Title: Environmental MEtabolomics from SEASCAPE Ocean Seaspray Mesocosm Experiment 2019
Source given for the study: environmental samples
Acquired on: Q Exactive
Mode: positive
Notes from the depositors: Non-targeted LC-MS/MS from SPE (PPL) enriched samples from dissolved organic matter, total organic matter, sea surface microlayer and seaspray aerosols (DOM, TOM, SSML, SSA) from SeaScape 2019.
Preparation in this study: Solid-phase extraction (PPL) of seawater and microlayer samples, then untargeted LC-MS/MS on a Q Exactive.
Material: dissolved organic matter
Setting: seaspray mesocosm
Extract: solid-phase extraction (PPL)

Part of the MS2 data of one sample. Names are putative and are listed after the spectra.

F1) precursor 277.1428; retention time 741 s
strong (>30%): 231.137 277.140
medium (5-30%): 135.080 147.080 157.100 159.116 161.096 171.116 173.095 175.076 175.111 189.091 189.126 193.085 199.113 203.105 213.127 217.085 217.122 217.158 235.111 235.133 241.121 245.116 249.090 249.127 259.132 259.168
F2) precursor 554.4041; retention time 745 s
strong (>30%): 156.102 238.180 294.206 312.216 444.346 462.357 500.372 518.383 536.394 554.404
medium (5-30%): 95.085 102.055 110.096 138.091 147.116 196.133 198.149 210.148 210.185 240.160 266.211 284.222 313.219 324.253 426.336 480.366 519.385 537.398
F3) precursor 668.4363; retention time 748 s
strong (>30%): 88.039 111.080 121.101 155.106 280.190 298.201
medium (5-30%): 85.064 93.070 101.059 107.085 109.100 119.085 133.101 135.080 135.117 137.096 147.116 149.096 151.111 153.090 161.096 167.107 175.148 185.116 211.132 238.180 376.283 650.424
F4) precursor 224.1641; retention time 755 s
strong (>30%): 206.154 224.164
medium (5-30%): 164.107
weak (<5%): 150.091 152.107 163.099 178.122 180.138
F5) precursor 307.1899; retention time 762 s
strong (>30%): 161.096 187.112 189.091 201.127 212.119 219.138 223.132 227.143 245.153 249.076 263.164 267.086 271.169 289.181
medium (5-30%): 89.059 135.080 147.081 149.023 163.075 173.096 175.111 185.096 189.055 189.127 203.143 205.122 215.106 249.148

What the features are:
F1 (277.1428): Composition C16H21O4+; not identified further. Confidence 1.00.
F2 (554.4041): Composition C31H56NO7+; not identified further. Confidence 0.91.
F3 (668.4363): Tentative composition C36H62NO10+.
F4 (224.1641): Likely formula C13H21NO2 ([M+H]+, ion C13H22NO2+).
F5 (307.1899): Composition C18H27O4+; not identified further.
